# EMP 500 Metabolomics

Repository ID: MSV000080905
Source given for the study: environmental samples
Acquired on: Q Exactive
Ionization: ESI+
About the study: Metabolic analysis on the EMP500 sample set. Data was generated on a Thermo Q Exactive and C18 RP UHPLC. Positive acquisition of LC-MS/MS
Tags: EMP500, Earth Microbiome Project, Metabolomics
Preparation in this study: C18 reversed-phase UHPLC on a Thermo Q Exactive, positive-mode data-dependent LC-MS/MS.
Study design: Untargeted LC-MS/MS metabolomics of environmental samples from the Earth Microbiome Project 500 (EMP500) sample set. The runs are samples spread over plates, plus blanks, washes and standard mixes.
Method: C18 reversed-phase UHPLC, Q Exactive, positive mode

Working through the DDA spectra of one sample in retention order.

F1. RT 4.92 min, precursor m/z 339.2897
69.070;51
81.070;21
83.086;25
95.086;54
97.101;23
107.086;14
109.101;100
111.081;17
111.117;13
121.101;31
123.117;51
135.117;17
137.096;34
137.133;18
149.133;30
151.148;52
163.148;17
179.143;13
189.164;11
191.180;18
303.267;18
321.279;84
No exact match. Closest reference: FA 18:2 ([M+H]+ 281.2475), shifted by +58.0419 (+C3H6O). (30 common, 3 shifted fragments) Ion C21H39O3+, neutral C21H38O3. Treat the relationship as a lead only.
Peak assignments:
- 321.279: C21H37O2+ loss of H2O
- 303.267: C21H35O+ loss of 2 H2O
- 179.143: C12H19O+
- 163.148: C12H19+
- 151.148: C11H19+
- 149.133: C11H17+
- 137.133: C10H17+
- 137.096: C9H13O+
- 135.117: C10H15+
- 123.117: C9H15+
- 121.101: C9H13+
- 111.117: C8H15+
- 111.081: C7H11O+
- 109.101: C8H13+
- 107.086: C8H11+
- 97.101: C7H13+
- 95.086: C7H11+
- 83.086: C6H11+
- 81.070: C6H9+
- 69.070: C5H9+

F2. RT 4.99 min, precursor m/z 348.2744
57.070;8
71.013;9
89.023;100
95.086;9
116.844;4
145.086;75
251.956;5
The ion is C18H38NO5+.
Peak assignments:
- 145.086: C7H13O3+
- 95.086: C7H11+
- 89.023: C3H5O3+
- 71.013: C3H3O2+
- 57.070: C4H9+

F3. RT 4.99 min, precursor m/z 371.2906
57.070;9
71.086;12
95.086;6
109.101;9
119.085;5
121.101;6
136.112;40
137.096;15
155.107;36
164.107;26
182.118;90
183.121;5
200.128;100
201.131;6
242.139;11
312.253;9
The ion is C20H39N2O4+. Class: Fatty Acyls.
Peak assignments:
- 312.253: C18H34NO3+ loss of C2H5NO
- 242.139: C12H20NO4+
- 200.128: C10H18NO3+
- 182.118: C10H16NO2+
- 164.107: C10H14NO+
- 155.107: C9H15O2+
- 137.096: C9H13O+
- 136.112: C9H14N+
- 121.101: C9H13+
- 119.085: C9H11+
- 109.101: C8H13+
- 95.086: C7H11+
- 71.086: C5H11+
- 57.070: C4H9+

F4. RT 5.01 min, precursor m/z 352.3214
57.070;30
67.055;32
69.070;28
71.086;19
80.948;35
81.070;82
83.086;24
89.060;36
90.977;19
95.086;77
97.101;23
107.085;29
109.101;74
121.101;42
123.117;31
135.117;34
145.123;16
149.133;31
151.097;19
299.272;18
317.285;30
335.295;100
The ion is C22H42NO2+. Class: Fatty Acyls.
Peak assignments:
- 335.295: C22H39O2+ loss of NH3
- 317.285: C22H37O+ loss of H2O + NH3
- 299.272: C22H35+ loss of 2 H2O + NH3
- 149.133: C11H17+
- 145.123: C8H17O2+
- 135.117: C10H15+
- 123.117: C9H15+
- 121.101: C9H13+
- 109.101: C8H13+
- 107.085: C8H11+
- 97.101: C7H13+
- 95.086: C7H11+
- 83.086: C6H11+
- 81.070: C6H9+
- 71.086: C5H11+
- 69.070: C5H9+
- 67.055: C5H7+
- 57.070: C4H9+

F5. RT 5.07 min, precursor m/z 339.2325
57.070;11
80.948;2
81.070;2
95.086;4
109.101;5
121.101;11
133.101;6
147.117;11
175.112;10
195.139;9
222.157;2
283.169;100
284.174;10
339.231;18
The ion is C23H31O2+.
Peak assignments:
- 339.231: C23H31O2+ (precursor)
- 283.169: C19H23O2+ loss of C4H8
- 195.139: C12H19O2+
- 175.112: C12H15O+
- 147.117: C11H15+
- 133.101: C10H13+
- 121.101: C9H13+
- 109.101: C8H13+
- 57.070: C4H9+

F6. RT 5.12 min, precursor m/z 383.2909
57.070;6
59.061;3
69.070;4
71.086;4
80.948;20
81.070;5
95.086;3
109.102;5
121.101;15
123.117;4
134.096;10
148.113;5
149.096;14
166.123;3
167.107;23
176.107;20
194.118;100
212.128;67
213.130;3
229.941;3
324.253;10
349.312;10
C21H39N2O4+; most likely C21H35NO4 as [M+NH4]+. No structure assigned.
Peak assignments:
- 324.253: C19H34NO3+ loss of C2H5NO
- 212.128: C11H18NO3+
- 194.118: C11H16NO2+
- 176.107: C11H14NO+
- 167.107: C10H15O2+
- 149.096: C10H13O+
- 148.113: C10H14N+
- 134.096: C9H12N+
- 121.101: C9H13+
- 109.102: C8H13+
- 81.070: C6H9+
- 69.070: C5H9+
- 57.070: C4H9+

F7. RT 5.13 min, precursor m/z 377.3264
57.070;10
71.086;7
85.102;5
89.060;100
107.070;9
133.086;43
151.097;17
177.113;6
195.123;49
The ion is C21H45O5+. Class: Organooxygen compounds.
Peak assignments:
- 195.123: C8H19O5+
- 151.097: C6H15O4+
- 107.070: C4H11O3+
- 85.102: C6H13+
- 71.086: C5H11+
- 57.070: C4H9+

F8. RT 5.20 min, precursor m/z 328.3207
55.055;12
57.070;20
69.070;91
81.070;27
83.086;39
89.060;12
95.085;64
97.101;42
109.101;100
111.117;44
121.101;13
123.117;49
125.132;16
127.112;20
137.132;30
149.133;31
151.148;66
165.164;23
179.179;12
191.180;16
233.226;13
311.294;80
C20H42NO2+; most likely C20H38O2 as [M+NH4]+. No structure assigned.
Peak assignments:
- 311.294: C20H39O2+ loss of NH3
- 233.226: C17H29+ loss of C3H13NO2
- 179.179: C13H23+
- 165.164: C12H21+
- 151.148: C11H19+
- 149.133: C11H17+
- 137.132: C10H17+
- 127.112: C8H15O+
- 125.132: C9H17+
- 123.117: C9H15+
- 121.101: C9H13+
- 111.117: C8H15+
- 109.101: C8H13+
- 97.101: C7H13+
- 95.085: C7H11+
- 83.086: C6H11+
- 81.070: C6H9+
- 69.070: C5H9+
- 57.070: C4H9+
- 55.055: C4H7+

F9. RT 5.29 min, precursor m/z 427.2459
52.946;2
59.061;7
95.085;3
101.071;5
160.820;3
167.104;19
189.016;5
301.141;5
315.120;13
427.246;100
C24H36NaO5+; most likely C24H36O5 as [M+Na]+. No structure assigned. Class: Benzene and substituted derivatives.
Peak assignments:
- 427.246: C24H36NaO5+ (precursor)
- 315.120: C16H20NaO5+
- 301.141: C16H22NaO4+
- 189.016: C8H6NaO4+
- 167.104: C8H16NaO2+
- 95.085: C7H11+
Structure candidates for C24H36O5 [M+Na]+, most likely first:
- CCCCC(CC)COC(=O)c1ccccc1C(=O)OCC(CC)CCC(C)=O (in silico), p=8%
- 2-O-octanoyl 1-O-octyl benzene-1,2-dicarboxylate, CCCCCCCCOC(=O)c1ccccc1C(=O)OC(=O)CCCCCCC, p=5%
- something else, p=87%

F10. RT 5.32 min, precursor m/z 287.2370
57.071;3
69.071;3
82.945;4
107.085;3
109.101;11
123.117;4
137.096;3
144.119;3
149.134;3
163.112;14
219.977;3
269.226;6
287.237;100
The ion is C20H31O+. Class: Prenol lipids.
Peak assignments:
- 287.237: C20H31O+ (precursor)
- 269.226: C20H29+ loss of H2O
- 163.112: C11H15O+
- 137.096: C9H13O+
- 123.117: C9H15+
- 109.101: C8H13+
- 107.085: C8H11+
- 69.071: C5H9+
- 57.071: C4H9+
Structure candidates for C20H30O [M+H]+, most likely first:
- CC12C=CC3(CCC4C(C)(C)CCCC4(C)C3CC1)C2=O, p=19%
- CC1=CC23CCC4C(C)(C)CCCC4(C)C2CC1CC3=O, p=11%
- CC12CC3C4(CCC5C(C)(C)CCCC5(C)C34C1)CC2=O, p=10%
- C=C1CC23CCC4C(C)(C)CCCC4(C)C2CCC(=O)C13, p=5%
- C=C1C(=O)C23CCC4C(C)(C)CCCC4(C)C2CCC1C3, p=4%
- something else, p=51%

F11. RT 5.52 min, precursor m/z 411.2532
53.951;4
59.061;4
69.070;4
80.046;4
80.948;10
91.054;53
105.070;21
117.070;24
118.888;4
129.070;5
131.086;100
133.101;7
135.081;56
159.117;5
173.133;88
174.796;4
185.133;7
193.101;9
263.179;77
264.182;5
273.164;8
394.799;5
C26H35O4+; most likely C26H34O4 as [M+H]+. No structure assigned.
Peak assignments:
- 263.179: C20H23+
- 193.101: C15H13+
- 185.133: C14H17+
- 173.133: C13H17+
- 159.117: C12H15+
- 135.081: C9H11O+
- 133.101: C10H13+
- 131.086: C10H11+
- 129.070: C10H9+
- 117.070: C9H9+
- 105.070: C8H9+
- 91.054: C7H7+
- 69.070: C5H9+

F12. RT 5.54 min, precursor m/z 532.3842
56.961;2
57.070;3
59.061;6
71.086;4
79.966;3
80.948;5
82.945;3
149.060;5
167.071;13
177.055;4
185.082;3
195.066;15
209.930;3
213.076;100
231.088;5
No confident match or formula.

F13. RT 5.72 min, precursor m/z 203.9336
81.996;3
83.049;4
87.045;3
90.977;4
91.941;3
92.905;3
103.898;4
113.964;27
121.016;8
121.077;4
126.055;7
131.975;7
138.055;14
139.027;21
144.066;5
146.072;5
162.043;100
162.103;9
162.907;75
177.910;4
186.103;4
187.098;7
Unassigned.

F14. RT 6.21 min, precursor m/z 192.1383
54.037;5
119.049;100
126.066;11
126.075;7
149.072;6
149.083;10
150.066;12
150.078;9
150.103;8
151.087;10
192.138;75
The ion is C12H18NO+. Class: Benzene and substituted derivatives.
Peak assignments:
- 192.138: C12H18NO+ (precursor)
- 119.049: C8H7O+ loss of C4H11N

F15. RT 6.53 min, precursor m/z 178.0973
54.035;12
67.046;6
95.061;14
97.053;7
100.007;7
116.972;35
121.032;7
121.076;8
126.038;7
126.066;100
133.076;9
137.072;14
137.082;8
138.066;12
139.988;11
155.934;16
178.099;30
The ion is C9H12N3O+.
Peak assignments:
- 178.099: C9H12N3O+ (precursor)
- 138.066: C6H8N3O+ loss of C3H4
- 137.072: C7H9N2O+ loss of C2H3N
- 133.076: C8H9N2+ loss of CH3NO
- 126.066: C5H8N3O+ loss of C4H4
- 121.076: C7H9N2+ loss of C2H3NO
- 95.061: C5H7N2+ loss of C4H5NO
- 54.035: C3H4N+
